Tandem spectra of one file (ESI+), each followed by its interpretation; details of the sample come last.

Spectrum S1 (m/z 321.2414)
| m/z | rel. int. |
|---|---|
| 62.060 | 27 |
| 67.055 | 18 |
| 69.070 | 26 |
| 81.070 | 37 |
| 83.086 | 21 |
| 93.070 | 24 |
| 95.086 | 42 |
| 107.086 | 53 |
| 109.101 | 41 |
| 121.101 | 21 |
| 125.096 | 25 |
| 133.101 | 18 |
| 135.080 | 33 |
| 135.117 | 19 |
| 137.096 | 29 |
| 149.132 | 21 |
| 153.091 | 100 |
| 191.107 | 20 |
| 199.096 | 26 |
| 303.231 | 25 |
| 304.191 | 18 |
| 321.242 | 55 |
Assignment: Ion formula C20H33O3+; adduct and structure open. Elutes at 3.6 min.
Annotated peaks: 321.242 precursor; 303.231 C20H31O2+ loss of H2O; 191.107 C12H15O2+; 153.091 C9H13O2+; 149.132 C11H17+; 137.096 C9H13O+; 135.117 C10H15+; 135.080 C9H11O+; 133.101 C10H13+; 125.096 C8H13O+; 121.101 C9H13+; 109.101 C8H13+; 107.086 C8H11+; 95.086 C7H11+; 93.070 C7H9+; 83.086 C6H11+; 81.070 C6H9+; 69.070 C5H9+; 67.055 C5H7+

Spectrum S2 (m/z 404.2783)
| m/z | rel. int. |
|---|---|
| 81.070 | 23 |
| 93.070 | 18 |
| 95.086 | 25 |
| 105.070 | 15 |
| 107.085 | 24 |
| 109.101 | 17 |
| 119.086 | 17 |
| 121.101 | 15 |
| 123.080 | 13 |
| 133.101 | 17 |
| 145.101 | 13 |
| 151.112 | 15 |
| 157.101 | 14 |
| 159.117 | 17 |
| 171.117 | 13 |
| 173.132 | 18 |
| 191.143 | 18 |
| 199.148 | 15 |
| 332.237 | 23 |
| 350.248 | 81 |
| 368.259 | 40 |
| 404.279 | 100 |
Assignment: Likely formula C24H37NO4 ([M+H]+, ion C24H38NO4+). Elutes at 3.7 min.
Annotated peaks: 404.279 precursor; 368.259 C24H34NO2+ loss of 2 H2O; 350.248 C24H32NO+ loss of 3 H2O; 332.237 C24H30N+ loss of H8O4; 199.148 C15H19+; 191.143 C13H19O+; 173.132 C13H17+; 171.117 C13H15+; 159.117 C12H15+; 157.101 C12H13+; 151.112 C10H15O+; 145.101 C11H13+; 133.101 C10H13+; 123.080 C8H11O+; 121.101 C9H13+; 119.086 C9H11+; 109.101 C8H13+; 107.085 C8H11+; 105.070 C8H9+; 95.086 C7H11+; 93.070 C7H9+; 81.070 C6H9+

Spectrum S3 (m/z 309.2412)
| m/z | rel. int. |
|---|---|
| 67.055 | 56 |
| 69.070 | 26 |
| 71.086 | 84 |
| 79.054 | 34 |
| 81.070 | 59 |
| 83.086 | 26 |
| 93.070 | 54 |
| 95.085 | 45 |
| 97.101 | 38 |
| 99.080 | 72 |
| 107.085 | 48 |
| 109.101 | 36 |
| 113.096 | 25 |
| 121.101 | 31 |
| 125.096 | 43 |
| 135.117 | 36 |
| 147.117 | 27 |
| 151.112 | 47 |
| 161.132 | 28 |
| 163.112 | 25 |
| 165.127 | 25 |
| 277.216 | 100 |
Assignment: Ion formula C19H33O3+; adduct and structure open. Elutes at 3.5 min.
Annotated peaks: 277.216 C18H29O2+ loss of CH4O; 165.127 C11H17O+; 163.112 C11H15O+; 161.132 C12H17+; 151.112 C10H15O+; 147.117 C11H15+; 135.117 C10H15+; 125.096 C8H13O+; 121.101 C9H13+; 113.096 C7H13O+; 109.101 C8H13+; 107.085 C8H11+; 99.080 C6H11O+; 97.101 C7H13+; 95.085 C7H11+; 93.070 C7H9+; 83.086 C6H11+; 81.070 C6H9+; 79.054 C6H7+; 71.086 C5H11+; 69.070 C5H9+; 67.055 C5H7+

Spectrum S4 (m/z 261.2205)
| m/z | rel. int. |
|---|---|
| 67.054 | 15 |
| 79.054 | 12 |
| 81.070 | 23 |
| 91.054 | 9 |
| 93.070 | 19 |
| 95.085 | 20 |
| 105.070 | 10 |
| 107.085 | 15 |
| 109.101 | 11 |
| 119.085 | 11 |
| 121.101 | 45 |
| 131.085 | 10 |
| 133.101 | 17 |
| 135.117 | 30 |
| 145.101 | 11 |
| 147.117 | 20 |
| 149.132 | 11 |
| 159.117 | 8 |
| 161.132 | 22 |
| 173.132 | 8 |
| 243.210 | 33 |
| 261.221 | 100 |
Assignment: Ion formula C18H29O+; adduct and structure open. Elutes at 3.7 min.
Annotated peaks: 261.221 precursor; 243.210 C18H27+ loss of H2O; 173.132 C13H17+ loss of C5H12O; 161.132 C12H17+; 159.117 C12H15+; 149.132 C11H17+; 147.117 C11H15+; 145.101 C11H13+; 135.117 C10H15+; 133.101 C10H13+; 131.085 C10H11+; 121.101 C9H13+; 119.085 C9H11+; 109.101 C8H13+; 107.085 C8H11+; 105.070 C8H9+; 95.085 C7H11+; 93.070 C7H9+; 91.054 C7H7+; 81.070 C6H9+; 79.054 C6H7+; 67.054 C5H7+

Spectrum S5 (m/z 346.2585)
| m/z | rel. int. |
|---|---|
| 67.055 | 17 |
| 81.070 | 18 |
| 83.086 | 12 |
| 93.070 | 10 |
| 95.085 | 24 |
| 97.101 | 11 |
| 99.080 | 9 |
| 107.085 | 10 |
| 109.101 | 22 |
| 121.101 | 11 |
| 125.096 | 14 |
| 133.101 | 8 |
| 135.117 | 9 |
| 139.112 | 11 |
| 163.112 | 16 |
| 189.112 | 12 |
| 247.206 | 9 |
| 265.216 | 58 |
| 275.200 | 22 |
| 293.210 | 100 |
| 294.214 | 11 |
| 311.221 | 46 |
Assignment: Likely formula C18H32O5 ([M+NH4]+, ion C18H36NO5+). Likely class: Fatty Acyls. Elutes at 3.6 min.
Annotated peaks: 311.221 C18H31O4+ loss of H2O + NH3; 293.210 C18H29O3+ loss of 2 H2O + NH3; 275.200 C18H27O2+ loss of H9NO3; 265.216 C17H29O2+ loss of CH7NO3; 247.206 C17H27O+ loss of CH9NO4; 189.112 C9H17O4+; 163.112 C11H15O+; 139.112 C9H15O+; 135.117 C10H15+; 133.101 C10H13+; 125.096 C8H13O+; 121.101 C9H13+; 109.101 C8H13+; 107.085 C8H11+; 99.080 C6H11O+; 97.101 C7H13+; 95.085 C7H11+; 93.070 C7H9+; 83.086 C6H11+; 81.070 C6H9+; 67.055 C5H7+

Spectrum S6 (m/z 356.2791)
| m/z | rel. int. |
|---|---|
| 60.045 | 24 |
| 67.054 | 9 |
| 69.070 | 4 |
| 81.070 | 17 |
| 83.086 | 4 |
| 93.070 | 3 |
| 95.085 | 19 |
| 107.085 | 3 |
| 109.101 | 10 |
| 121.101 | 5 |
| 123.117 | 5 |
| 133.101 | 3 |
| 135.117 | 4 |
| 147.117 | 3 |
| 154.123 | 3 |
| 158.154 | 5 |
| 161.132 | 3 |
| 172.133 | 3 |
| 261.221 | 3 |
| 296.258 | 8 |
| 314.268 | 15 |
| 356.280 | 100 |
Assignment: Likely formula C20H37NO4 ([M+H]+, ion C20H38NO4+). Elutes at 3.7 min.
Annotated peaks: 356.280 precursor; 314.268 C18H36NO3+ loss of C2H2O; 296.258 C18H34NO2+ loss of C2H4O2; 261.221 C18H29O+ loss of C2H9NO3; 172.133 C9H18NO2+; 161.132 C12H17+; 158.154 C9H20NO+; 154.123 C9H16NO+; 147.117 C11H15+; 135.117 C10H15+; 133.101 C10H13+; 123.117 C9H15+; 121.101 C9H13+; 109.101 C8H13+; 107.085 C8H11+; 95.085 C7H11+; 93.070 C7H9+; 83.086 C6H11+; 81.070 C6H9+; 69.070 C5H9+; 67.054 C5H7+; 60.045 C2H6NO+

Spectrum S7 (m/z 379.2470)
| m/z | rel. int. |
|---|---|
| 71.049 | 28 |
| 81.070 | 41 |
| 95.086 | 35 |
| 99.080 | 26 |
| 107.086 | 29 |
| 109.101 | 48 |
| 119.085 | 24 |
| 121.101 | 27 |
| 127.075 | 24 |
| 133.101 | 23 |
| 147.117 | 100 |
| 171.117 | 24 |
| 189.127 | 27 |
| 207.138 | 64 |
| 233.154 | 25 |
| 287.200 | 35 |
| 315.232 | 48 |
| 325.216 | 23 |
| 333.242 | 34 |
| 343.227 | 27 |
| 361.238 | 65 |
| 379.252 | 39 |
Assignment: Ion formula C22H35O5+; adduct and structure open. Elutes at 3.7 min.
Annotated peaks: 361.238 C22H33O4+ loss of H2O; 343.227 C22H31O3+ loss of 2 H2O; 333.242 C21H33O3+ loss of CH2O2; 325.216 C22H29O2+ loss of 3 H2O; 315.232 C21H31O2+ loss of CH2O2 + H2O; 287.200 C19H27O2+ loss of C3H8O3; 233.154 C15H21O2+; 207.138 C13H19O2+; 189.127 C13H17O+; 171.117 C13H15+; 147.117 C11H15+; 133.101 C10H13+; 127.075 C7H11O2+; 121.101 C9H13+; 119.085 C9H11+; 109.101 C8H13+; 107.086 C8H11+; 99.080 C6H11O+; 95.086 C7H11+; 81.070 C6H9+; 71.049 C4H7O+

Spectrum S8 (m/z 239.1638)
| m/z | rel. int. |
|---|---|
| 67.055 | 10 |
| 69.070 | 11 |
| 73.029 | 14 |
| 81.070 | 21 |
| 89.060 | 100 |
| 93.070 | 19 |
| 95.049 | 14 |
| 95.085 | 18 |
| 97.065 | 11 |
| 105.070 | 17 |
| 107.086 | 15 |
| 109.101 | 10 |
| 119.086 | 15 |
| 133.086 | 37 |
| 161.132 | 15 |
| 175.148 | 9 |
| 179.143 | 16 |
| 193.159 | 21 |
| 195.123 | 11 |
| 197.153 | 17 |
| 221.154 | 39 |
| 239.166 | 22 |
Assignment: Ion formula C14H23O3+; adduct and structure open. Elutes at 3.5 min.
Annotated peaks: 239.166 precursor; 221.154 C14H21O2+ loss of H2O; 197.153 C12H21O2+ loss of C2H2O; 193.159 C13H21O+ loss of CH2O2; 179.143 C12H19O+ loss of C2H4O2; 175.148 C13H19+ loss of CH2O2 + H2O; 161.132 C12H17+ loss of C2H6O3; 119.086 C9H11+; 109.101 C8H13+; 107.086 C8H11+; 105.070 C8H9+; 97.065 C6H9O+; 95.085 C7H11+; 95.049 C6H7O+; 93.070 C7H9+; 81.070 C6H9+; 73.029 C3H5O2+; 69.070 C5H9+; 67.055 C5H7+

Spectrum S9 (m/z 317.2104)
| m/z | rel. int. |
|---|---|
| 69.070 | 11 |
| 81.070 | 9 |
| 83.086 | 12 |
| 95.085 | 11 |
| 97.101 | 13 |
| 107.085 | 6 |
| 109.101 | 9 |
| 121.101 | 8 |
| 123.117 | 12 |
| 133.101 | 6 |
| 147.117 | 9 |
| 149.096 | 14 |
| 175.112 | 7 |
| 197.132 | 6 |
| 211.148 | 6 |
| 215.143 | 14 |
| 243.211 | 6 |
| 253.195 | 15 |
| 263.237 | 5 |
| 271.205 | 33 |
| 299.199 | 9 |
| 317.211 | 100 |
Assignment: Ion formula C20H29O3+; adduct and structure open. Likely class: Prenol lipids. Elutes at 3.6 min.
Annotated peaks: 317.211 precursor; 299.199 C20H27O2+ loss of H2O; 271.205 C19H27O+ loss of CH2O2; 253.195 C19H25+ loss of CH2O2 + H2O; 243.211 C18H27+ loss of C2H2O3; 215.143 C15H19O+; 211.148 C16H19+; 197.132 C15H17+; 175.112 C12H15O+; 149.096 C10H13O+; 147.117 C11H15+; 133.101 C10H13+; 123.117 C9H15+; 121.101 C9H13+; 109.101 C8H13+; 107.085 C8H11+; 97.101 C7H13+; 95.085 C7H11+; 83.086 C6H11+; 81.070 C6H9+; 69.070 C5H9+

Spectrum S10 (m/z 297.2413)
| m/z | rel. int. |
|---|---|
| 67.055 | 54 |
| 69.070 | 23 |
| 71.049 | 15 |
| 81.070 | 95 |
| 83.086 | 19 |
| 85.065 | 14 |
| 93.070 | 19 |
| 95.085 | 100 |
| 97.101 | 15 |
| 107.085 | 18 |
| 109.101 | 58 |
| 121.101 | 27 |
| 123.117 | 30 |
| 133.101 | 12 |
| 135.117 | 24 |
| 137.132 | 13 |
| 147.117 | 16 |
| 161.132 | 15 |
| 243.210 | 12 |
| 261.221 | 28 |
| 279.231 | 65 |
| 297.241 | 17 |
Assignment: Ion formula C18H33O3+; adduct and structure open. Elutes at 3.7 min.
Annotated peaks: 297.241 precursor; 279.231 C18H31O2+ loss of H2O; 261.221 C18H29O+ loss of 2 H2O; 243.210 C18H27+ loss of 3 H2O; 161.132 C12H17+; 147.117 C11H15+; 137.132 C10H17+; 135.117 C10H15+; 133.101 C10H13+; 123.117 C9H15+; 121.101 C9H13+; 109.101 C8H13+; 107.085 C8H11+; 97.101 C7H13+; 95.085 C7H11+; 93.070 C7H9+; 85.065 C5H9O+; 83.086 C6H11+; 81.070 C6H9+; 71.049 C4H7O+; 69.070 C5H9+; 67.055 C5H7+

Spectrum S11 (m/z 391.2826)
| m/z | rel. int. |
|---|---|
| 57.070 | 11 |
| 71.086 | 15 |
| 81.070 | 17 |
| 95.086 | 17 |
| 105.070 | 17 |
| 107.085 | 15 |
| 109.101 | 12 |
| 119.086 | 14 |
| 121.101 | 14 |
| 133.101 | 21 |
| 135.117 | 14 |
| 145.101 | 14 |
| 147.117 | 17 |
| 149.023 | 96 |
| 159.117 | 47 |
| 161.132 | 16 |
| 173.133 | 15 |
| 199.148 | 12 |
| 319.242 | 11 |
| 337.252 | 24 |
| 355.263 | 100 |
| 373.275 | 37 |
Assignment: Ion formula C24H39O4+; adduct and structure open. Likely class: Steroids and steroid derivatives. Elutes at 3.6 min.
Annotated peaks: 373.275 C24H37O3+ loss of H2O; 355.263 C24H35O2+ loss of 2 H2O; 337.252 C24H33O+ loss of 3 H2O; 319.242 C24H31+ loss of H8O4; 199.148 C15H19+; 173.133 C13H17+; 161.132 C12H17+; 159.117 C12H15+; 149.023 C8H5O3+; 147.117 C11H15+; 145.101 C11H13+; 135.117 C10H15+; 133.101 C10H13+; 121.101 C9H13+; 119.086 C9H11+; 109.101 C8H13+; 107.085 C8H11+; 105.070 C8H9+; 95.086 C7H11+; 81.070 C6H9+; 71.086 C5H11+; 57.070 C4H9+

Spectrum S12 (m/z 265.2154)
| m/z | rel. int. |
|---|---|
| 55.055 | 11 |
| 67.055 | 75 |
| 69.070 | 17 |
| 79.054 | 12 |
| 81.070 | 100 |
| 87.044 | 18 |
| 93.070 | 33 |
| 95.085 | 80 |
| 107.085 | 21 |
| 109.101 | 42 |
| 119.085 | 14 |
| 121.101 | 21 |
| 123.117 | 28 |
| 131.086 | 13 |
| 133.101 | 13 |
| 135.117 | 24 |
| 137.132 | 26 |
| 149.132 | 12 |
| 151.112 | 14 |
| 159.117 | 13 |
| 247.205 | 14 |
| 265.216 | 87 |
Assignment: Ion formula C17H29O2+; adduct and structure open. Elutes at 3.7 min.
Annotated peaks: 265.216 precursor; 247.205 C17H27O+ loss of H2O; 151.112 C10H15O+; 149.132 C11H17+; 137.132 C10H17+; 135.117 C10H15+; 133.101 C10H13+; 131.086 C10H11+; 123.117 C9H15+; 121.101 C9H13+; 119.085 C9H11+; 109.101 C8H13+; 107.085 C8H11+; 95.085 C7H11+; 93.070 C7H9+; 87.044 C4H7O2+; 81.070 C6H9+; 79.054 C6H7+; 69.070 C5H9+; 67.055 C5H7+; 55.055 C4H7+

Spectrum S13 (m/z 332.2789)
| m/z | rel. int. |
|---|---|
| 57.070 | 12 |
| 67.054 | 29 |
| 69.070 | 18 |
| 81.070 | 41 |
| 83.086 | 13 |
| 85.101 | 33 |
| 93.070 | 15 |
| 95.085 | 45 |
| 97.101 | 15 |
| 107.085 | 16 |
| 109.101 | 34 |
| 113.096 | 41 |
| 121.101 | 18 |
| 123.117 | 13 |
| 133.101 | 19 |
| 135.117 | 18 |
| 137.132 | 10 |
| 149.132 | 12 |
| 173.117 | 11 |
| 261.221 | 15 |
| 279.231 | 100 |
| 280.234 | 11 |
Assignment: Likely formula C18H34O4 ([M+NH4]+, ion C18H38NO4+). Elutes at 3.6 min.
Annotated peaks: 279.231 C18H31O2+ loss of 2 H2O + NH3; 261.221 C18H29O+ loss of H9NO3; 173.117 C9H17O3+; 149.132 C11H17+; 137.132 C10H17+; 135.117 C10H15+; 133.101 C10H13+; 123.117 C9H15+; 121.101 C9H13+; 113.096 C7H13O+; 109.101 C8H13+; 107.085 C8H11+; 97.101 C7H13+; 95.085 C7H11+; 93.070 C7H9+; 85.101 C6H13+; 83.086 C6H11+; 81.070 C6H9+; 69.070 C5H9+; 67.054 C5H7+; 57.070 C4H9+

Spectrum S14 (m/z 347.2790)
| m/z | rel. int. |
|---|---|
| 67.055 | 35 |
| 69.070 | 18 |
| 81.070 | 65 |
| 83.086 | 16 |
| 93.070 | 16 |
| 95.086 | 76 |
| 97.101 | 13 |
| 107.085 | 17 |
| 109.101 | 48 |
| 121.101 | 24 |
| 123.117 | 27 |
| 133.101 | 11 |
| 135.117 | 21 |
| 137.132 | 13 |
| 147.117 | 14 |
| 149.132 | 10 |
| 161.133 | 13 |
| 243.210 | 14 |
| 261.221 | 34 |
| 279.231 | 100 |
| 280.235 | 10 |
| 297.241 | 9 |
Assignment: Likely formula C19H38O5 ([M+H]+, ion C19H39O5+). Likely class: Fatty Acyls. Elutes at 3.5 min.
Possible structures for C19H38O5 [M+H]+ (probability): methyl 9,10,18-trihydroxyoctadecanoate, COC(=O)CCCCCCCC(O)C(O)CCCCCCCCO, p=0.04; 9,18-dihydroxy-10-methoxyoctadecanoic acid, COC(CCCCCCCCO)C(O)CCCCCCCC(=O)O, p=0.04; 10,18-dihydroxy-9-methoxyoctadecanoic acid, COC(CCCCCCCC(=O)O)C(O)CCCCCCCCO, p=0.04; none of these, p=0.88
Annotated peaks: 297.241 C18H33O3+ loss of CH6O2; 279.231 C18H31O2+ loss of CH8O3; 261.221 C18H29O+ loss of CH10O4; 243.210 C18H27+; 161.133 C12H17+; 149.132 C11H17+; 147.117 C11H15+; 137.132 C10H17+; 135.117 C10H15+; 133.101 C10H13+; 123.117 C9H15+; 121.101 C9H13+; 109.101 C8H13+; 107.085 C8H11+; 97.101 C7H13+; 95.086 C7H11+; 93.070 C7H9+; 83.086 C6H11+; 81.070 C6H9+; 69.070 C5H9+; 67.055 C5H7+

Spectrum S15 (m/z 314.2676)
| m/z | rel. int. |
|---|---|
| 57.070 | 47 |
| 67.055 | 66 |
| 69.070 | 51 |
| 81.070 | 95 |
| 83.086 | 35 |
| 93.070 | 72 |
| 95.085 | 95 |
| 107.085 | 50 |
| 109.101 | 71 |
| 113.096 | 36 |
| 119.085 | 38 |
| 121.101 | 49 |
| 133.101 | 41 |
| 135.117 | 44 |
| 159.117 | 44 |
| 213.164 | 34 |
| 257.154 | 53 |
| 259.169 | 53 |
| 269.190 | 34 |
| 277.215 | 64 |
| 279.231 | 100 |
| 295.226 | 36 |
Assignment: Ion formula C18H36NO3+; adduct and structure open. Elutes at 3.6 min.
Annotated peaks: 279.231 C18H31O2+ loss of H2O + NH3; 159.117 C12H15+; 135.117 C10H15+; 133.101 C10H13+; 121.101 C9H13+; 119.085 C9H11+; 113.096 C7H13O+; 109.101 C8H13+; 107.085 C8H11+; 95.085 C7H11+; 93.070 C7H9+; 83.086 C6H11+; 81.070 C6H9+; 69.070 C5H9+; 67.055 C5H7+; 57.070 C4H9+

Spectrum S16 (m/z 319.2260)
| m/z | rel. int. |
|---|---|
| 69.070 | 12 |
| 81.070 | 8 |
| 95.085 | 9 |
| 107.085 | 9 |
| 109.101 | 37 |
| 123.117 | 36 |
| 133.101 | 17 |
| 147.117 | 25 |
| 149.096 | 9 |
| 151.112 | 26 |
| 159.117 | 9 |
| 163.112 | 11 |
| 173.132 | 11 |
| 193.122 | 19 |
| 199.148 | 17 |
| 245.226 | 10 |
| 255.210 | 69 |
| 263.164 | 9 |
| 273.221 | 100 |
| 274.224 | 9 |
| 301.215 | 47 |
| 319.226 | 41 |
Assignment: Ion formula C20H31O3+; adduct and structure open. Likely class: Prenol lipids. Elutes at 3.5 min.
Annotated peaks: 319.226 precursor; 301.215 C20H29O2+ loss of H2O; 273.221 C19H29O+ loss of CH2O2; 263.164 C16H23O3+ loss of C4H8; 255.210 C19H27+ loss of CH2O2 + H2O; 245.226 C18H29+ loss of C2H2O3; 199.148 C15H19+; 193.122 C12H17O2+; 173.132 C13H17+; 163.112 C11H15O+; 159.117 C12H15+; 151.112 C10H15O+; 149.096 C10H13O+; 147.117 C11H15+; 133.101 C10H13+; 123.117 C9H15+; 109.101 C8H13+; 107.085 C8H11+; 95.085 C7H11+; 81.070 C6H9+; 69.070 C5H9+

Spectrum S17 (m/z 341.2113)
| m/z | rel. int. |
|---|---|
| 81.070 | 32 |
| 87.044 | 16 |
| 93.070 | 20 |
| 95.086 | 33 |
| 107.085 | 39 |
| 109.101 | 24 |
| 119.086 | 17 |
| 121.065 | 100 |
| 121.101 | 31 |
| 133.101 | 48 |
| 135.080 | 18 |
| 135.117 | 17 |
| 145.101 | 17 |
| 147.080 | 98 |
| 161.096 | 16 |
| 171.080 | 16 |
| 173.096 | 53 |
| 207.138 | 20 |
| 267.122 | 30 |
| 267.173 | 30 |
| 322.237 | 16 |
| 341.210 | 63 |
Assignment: Ion formula C22H29O3+; adduct and structure open. Likely class: Steroids and steroid derivatives. Elutes at 3.7 min.
Possible structures for C22H30O4 [M+H-H2O]+ (probability): Bendigole A, CC(C(=O)O)C1CCC2C3CCC4=CC(=O)C=CC4(C)C3CC(O)C12C, p=0.09; 9alpha-hydroxy-3-oxo-23,24-bisnorchola-1,4-dien-22-oate, CC(C(=O)O)C1CCC2C3CCC4=CC(=O)C=CC4(C)C3(O)CCC12C, p=0.05; CC(C(=O)O)C1CCC2C3CC(O)C4=CC(=O)C=CC4(C)C3CCC12C, p=0.03; none of these, p=0.83
Annotated peaks: 341.210 precursor; 267.173 C19H23O+ loss of C3H6O2; 207.138 C13H19O2+; 173.096 C12H13O+; 171.080 C12H11O+; 161.096 C11H13O+; 147.080 C10H11O+; 145.101 C11H13+; 135.117 C10H15+; 135.080 C9H11O+; 133.101 C10H13+; 121.101 C9H13+; 121.065 C8H9O+; 119.086 C9H11+; 109.101 C8H13+; 107.085 C8H11+; 95.086 C7H11+; 93.070 C7H9+; 87.044 C4H7O2+; 81.070 C6H9+

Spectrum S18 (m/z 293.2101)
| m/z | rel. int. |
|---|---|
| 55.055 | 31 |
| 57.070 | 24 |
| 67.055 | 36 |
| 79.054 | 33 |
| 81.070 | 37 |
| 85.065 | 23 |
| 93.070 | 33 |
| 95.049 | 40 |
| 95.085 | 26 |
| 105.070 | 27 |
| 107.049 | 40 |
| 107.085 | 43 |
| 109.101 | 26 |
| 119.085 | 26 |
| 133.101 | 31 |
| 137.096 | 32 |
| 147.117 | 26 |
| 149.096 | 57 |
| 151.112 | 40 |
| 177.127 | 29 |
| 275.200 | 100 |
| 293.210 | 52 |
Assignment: Ion formula C18H29O3+; adduct and structure open. Likely class: Fatty Acyls. Elutes at 3.6 min.
Annotated peaks: 293.210 precursor; 275.200 C18H27O2+ loss of H2O; 177.127 C12H17O+; 151.112 C10H15O+; 149.096 C10H13O+; 147.117 C11H15+; 137.096 C9H13O+; 133.101 C10H13+; 119.085 C9H11+; 109.101 C8H13+; 107.085 C8H11+; 107.049 C7H7O+; 105.070 C8H9+; 95.085 C7H11+; 95.049 C6H7O+; 93.070 C7H9+; 85.065 C5H9O+; 81.070 C6H9+; 79.054 C6H7+; 67.055 C5H7+; 57.070 C4H9+; 55.055 C4H7+

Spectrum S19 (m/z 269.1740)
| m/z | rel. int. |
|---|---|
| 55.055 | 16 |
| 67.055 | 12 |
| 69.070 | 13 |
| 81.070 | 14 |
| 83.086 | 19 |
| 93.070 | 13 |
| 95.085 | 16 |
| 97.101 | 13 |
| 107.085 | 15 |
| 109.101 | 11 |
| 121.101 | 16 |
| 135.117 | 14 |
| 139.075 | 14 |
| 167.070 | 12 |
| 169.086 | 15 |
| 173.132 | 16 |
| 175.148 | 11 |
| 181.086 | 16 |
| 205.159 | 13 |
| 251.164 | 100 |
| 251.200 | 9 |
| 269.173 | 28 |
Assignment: Ion formula C15H25O4+; adduct and structure open. Elutes at 3.5 min.
Annotated peaks: 269.173 precursor; 251.164 C15H23O3+ loss of H2O; 205.159 C14H21O+ loss of CH2O2 + H2O; 181.086 C10H13O3+ loss of C5H12O; 175.148 C13H19+ loss of C2H6O4; 173.132 C13H17+ loss of C2H8O4; 169.086 C9H13O3+; 167.070 C9H11O3+; 139.075 C8H11O2+; 135.117 C10H15+; 121.101 C9H13+; 109.101 C8H13+; 107.085 C8H11+; 97.101 C7H13+; 95.085 C7H11+; 93.070 C7H9+; 83.086 C6H11+; 81.070 C6H9+; 69.070 C5H9+; 67.055 C5H7+; 55.055 C4H7+

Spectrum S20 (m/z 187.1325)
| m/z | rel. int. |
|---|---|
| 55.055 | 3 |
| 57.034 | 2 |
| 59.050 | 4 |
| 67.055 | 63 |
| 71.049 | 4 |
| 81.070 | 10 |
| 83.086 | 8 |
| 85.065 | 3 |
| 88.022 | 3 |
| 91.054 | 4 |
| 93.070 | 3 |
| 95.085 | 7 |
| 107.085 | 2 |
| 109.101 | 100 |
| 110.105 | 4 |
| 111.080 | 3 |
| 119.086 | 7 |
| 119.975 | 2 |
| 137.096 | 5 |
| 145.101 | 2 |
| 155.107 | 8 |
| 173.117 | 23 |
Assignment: Likely formula C10H18O3 ([M+H]+, ion C10H19O3+). Elutes at 3.6 min.
Possible structures for C10H18O3 [M+H]+ (probability): Methyl 9-oxononanoate, COC(=O)CCCCCCCC=O, p=0.33; none of these, p=0.67
Annotated peaks: 173.117 C9H17O3+ loss of CH2; 155.107 C9H15O2+ loss of CH4O; 137.096 C9H13O+ loss of CH6O2; 119.086 C9H11+ loss of CH8O3; 109.101 C8H13+ loss of C2H6O3; 95.085 C7H11+ loss of C3H8O3; 91.054 C7H7+ loss of C3H12O3; 83.086 C6H11+; 81.070 C6H9+; 67.055 C5H7+; 59.050 C3H7O+

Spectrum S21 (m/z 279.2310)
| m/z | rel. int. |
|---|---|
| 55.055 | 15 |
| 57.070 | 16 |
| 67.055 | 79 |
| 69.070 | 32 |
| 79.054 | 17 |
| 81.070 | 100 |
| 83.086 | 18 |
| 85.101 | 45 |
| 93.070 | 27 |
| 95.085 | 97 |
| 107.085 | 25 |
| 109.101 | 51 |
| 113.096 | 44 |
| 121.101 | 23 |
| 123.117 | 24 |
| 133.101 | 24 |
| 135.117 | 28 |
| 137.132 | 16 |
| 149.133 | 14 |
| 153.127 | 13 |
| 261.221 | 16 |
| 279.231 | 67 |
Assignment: Ion formula C18H31O2+; adduct and structure open. May be an in-source fragment. Elutes at 3.6 min.
Annotated peaks: 279.231 precursor; 261.221 C18H29O+ loss of H2O; 153.127 C10H17O+; 149.133 C11H17+; 137.132 C10H17+; 135.117 C10H15+; 133.101 C10H13+; 123.117 C9H15+; 121.101 C9H13+; 113.096 C7H13O+; 109.101 C8H13+; 107.085 C8H11+; 95.085 C7H11+; 93.070 C7H9+; 85.101 C6H13+; 83.086 C6H11+; 81.070 C6H9+; 79.054 C6H7+; 69.070 C5H9+; 67.055 C5H7+; 57.070 C4H9+; 55.055 C4H7+

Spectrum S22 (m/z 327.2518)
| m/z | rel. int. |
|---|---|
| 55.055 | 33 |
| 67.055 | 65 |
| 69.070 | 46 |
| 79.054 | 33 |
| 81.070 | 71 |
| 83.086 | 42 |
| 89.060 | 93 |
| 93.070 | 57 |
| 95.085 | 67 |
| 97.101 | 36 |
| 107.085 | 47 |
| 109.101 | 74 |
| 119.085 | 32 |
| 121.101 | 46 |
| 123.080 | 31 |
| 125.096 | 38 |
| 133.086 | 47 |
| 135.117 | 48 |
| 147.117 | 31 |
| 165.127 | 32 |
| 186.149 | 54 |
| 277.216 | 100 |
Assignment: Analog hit: FA 18:1;O methyl ester | [M+H-H2O]+ | delta +31.9898 | +O2. That gives C19H35O4+. The link is tentative. Elutes at 3.6 min.
Annotated peaks: 277.216 C18H29O2+ loss of CH6O2; 165.127 C11H17O+; 147.117 C11H15+; 135.117 C10H15+; 125.096 C8H13O+; 121.101 C9H13+; 119.085 C9H11+; 109.101 C8H13+; 107.085 C8H11+; 97.101 C7H13+; 95.085 C7H11+; 93.070 C7H9+; 83.086 C6H11+; 81.070 C6H9+; 79.054 C6H7+; 69.070 C5H9+; 67.055 C5H7+; 55.055 C4H7+

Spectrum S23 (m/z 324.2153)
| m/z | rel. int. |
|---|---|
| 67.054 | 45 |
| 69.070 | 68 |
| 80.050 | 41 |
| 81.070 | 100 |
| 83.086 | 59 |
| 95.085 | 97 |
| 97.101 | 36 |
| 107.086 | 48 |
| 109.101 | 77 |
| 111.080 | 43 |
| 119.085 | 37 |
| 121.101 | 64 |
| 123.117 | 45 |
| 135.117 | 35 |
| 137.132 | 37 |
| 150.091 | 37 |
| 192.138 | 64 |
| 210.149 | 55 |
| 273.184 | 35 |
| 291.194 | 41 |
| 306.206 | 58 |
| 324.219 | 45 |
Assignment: Likely formula C18H29NO4 ([M+H]+, ion C18H30NO4+). Elutes at 3.7 min.
Possible structures for C18H29NO4 [M+H]+ (probability): 10-nitrooctadeca-9,12,15-trienoic acid, CCC=CCC=CCC(=CCCCCCCCC(=O)O)[N+](=O)[O-], p=0.06; 12-nitrooctadeca-6,9,12-trienoic acid, CCCCCC=C(CC=CCC=CCCCCC(=O)O)[N+](=O)[O-], p=0.05; 16-nitrooctadeca-9,12,15-trienoic acid, CCC(=CCC=CCC=CCCCCCCCC(=O)O)[N+](=O)[O-], p=0.03; none of these, p=0.86
Annotated peaks: 324.219 precursor; 306.206 C18H28NO3+ loss of H2O; 210.149 C12H20NO2+; 192.138 C12H18NO+; 150.091 C9H12NO+; 137.132 C10H17+; 135.117 C10H15+; 123.117 C9H15+; 121.101 C9H13+; 119.085 C9H11+; 111.080 C7H11O+; 109.101 C8H13+; 107.086 C8H11+; 97.101 C7H13+; 95.085 C7H11+; 83.086 C6H11+; 81.070 C6H9+; 80.050 C5H6N+; 69.070 C5H9+; 67.054 C5H7+

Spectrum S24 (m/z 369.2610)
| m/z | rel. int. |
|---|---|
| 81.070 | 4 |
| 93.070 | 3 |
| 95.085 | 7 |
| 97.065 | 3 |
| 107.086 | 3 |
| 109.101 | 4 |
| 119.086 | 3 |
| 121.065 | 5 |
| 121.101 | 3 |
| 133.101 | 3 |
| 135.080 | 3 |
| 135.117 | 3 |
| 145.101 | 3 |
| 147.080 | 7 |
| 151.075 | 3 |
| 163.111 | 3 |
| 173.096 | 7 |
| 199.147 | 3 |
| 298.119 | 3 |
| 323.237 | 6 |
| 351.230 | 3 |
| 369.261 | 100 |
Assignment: Ion formula C21H37O5+; adduct and structure open. This ion alone may not settle the call. Elutes at 3.5 min.
Annotated peaks: 369.261 precursor; 199.147 C15H19+; 173.096 C12H13O+; 163.111 C11H15O+; 151.075 C9H11O2+; 147.080 C10H11O+; 145.101 C11H13+; 135.117 C10H15+; 135.080 C9H11O+; 133.101 C10H13+; 121.101 C9H13+; 121.065 C8H9O+; 119.086 C9H11+; 109.101 C8H13+; 107.086 C8H11+; 97.065 C6H9O+; 95.085 C7H11+; 93.070 C7H9+; 81.070 C6H9+

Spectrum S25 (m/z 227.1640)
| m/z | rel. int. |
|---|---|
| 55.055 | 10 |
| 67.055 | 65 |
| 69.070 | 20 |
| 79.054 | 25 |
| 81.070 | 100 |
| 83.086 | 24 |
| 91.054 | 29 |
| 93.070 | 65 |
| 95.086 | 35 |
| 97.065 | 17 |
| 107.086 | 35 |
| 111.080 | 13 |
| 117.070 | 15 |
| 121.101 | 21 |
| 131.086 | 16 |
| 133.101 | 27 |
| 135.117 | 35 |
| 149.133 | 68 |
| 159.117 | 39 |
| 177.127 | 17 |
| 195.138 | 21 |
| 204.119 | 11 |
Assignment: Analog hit: Dodecanedioic acid | O=C(O)CCCCCCCCCCC(=O)O | [M+H-H2O]+ | delta +14.0157 | +CH2. Ion formula C13H23O3+. The scaffold is a hypothesis. Elutes at 3.6 min.
Annotated peaks: 159.117 C12H15+ loss of CH8O3; 149.133 C11H17+ loss of C2H6O3; 135.117 C10H15+ loss of C3H8O3; 133.101 C10H13+ loss of C3H10O3; 131.086 C10H11+ loss of C3H12O3; 121.101 C9H13+; 117.070 C9H9+; 111.080 C7H11O+; 107.086 C8H11+; 97.065 C6H9O+; 95.086 C7H11+; 93.070 C7H9+; 91.054 C7H7+; 83.086 C6H11+; 81.070 C6H9+; 79.054 C6H7+; 69.070 C5H9+; 67.055 C5H7+; 55.055 C4H7+

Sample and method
Source given for the study: environmental samples
Mass spectrometer: Q Exactive
Preparation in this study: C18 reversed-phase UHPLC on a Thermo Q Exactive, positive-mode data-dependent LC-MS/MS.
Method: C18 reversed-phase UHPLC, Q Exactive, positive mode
Dataset: EMP 500 Metabolomics
